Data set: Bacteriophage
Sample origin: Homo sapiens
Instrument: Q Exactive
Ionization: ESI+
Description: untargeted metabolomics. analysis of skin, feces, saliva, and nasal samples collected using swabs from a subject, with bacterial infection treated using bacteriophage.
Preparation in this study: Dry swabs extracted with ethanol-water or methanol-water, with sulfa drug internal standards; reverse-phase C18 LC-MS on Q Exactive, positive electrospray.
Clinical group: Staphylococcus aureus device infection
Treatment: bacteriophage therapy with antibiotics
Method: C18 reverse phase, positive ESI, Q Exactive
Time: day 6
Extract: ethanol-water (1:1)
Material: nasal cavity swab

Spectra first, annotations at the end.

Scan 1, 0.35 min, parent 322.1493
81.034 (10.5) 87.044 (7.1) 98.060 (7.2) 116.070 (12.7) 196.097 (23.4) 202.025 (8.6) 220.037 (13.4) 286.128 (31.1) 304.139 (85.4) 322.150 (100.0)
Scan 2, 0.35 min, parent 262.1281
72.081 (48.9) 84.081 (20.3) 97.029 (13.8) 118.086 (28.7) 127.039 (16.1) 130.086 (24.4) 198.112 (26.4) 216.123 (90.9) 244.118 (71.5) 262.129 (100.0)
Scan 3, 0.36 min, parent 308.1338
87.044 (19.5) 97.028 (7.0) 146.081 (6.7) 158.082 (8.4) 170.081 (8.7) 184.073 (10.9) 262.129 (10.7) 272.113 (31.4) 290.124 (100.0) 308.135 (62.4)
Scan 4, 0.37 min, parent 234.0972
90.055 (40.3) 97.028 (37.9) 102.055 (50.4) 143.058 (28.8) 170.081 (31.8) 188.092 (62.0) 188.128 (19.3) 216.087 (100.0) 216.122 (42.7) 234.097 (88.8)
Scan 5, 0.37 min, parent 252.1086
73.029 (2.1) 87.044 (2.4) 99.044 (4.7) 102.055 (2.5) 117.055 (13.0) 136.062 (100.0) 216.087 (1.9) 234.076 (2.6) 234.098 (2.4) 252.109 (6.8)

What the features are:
1 (322.1493): Ion C13H24NO8+, likely [M+H]+ of C13H23NO8; structure open.
Assigned peaks: 322.150 C13H24NO8+ precursor | 304.139 C13H22NO7+ (H2O lost) | 286.128 C13H20NO6+ (2 H2O lost) | 196.097 C10H14NO3+ | 116.070 C5H10NO2+ | 98.060 C5H8NO+ | 87.044 C4H7O2+ | 81.034 C5H5O+
2 (262.1281): The ion is C11H20NO6+.
Chance of each structure for C11H21NO7 [M+H-H2O]+: N-(1-Deoxy-1-fructosyl)valine, CC(C)C(NCC1(O)OC(CO)C(O)C1O)C(=O)O (16%) | CC(C)C(NCC(=O)C(O)C(O)C(O)CO)C(=O)O (10%) | N-(1-deoxy-fructopyranos-1-yl)-valine betaine, CC(C)C(NCC1(O)OCC(O)C(O)C1O)C(=O)O (4%) | other (70%)
Assigned peaks: 262.129 C11H20NO6+ precursor | 244.118 C11H18NO5+ (H2O lost) | 216.123 C10H18NO4+ (CH2O2 lost) | 198.112 C10H16NO3+ (CH2O2 + H2O lost) | 130.086 C6H12NO2+ | 127.039 C6H7O3+ | 118.086 C5H12NO2+ | 97.029 C5H5O2+ | 84.081 C5H10N+ | 72.081 C4H10N+
3 (308.1338): Ion C12H22NO8+, likely [M+H]+ of C12H21NO8; structure open.
Assigned peaks: 308.135 C12H22NO8+ precursor | 290.124 C12H20NO7+ (H2O lost) | 272.113 C12H18NO6+ (2 H2O lost) | 262.129 C11H20NO6+ (CH2O2 lost) | 184.073 C9H12O4+• | 170.081 C8H12NO3+ | 158.082 C7H12NO3+ | 146.081 C6H12NO3+ | 97.028 C5H5O2+ | 87.044 C4H7O2+
4 (234.0972): The ion is C9H16NO6+.
Assigned peaks: 234.097 C9H16NO6+ precursor | 216.087 C9H14NO5+ (H2O lost) | 188.092 C8H14NO4+ (CH2O2 lost) | 170.081 C8H12NO3+ (CH2O2 + H2O lost) | 102.055 C4H8NO2+ | 97.028 C5H5O2+ | 90.055 C3H8NO2+
5 (252.1086): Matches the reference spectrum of Deoxyadenosine. Formula C10H13N5O3, ion [M+H]+, structure Nc1ncnc2c1ncn2C1CC(O)C(CO)O1.
Assigned peaks: 252.109 C10H14N5O3+ precursor | 136.062 C5H6N5+ protonated adenine | 117.055 C5H9O3+ | 99.044 C5H7O2+ | 73.029 C3H5O2+
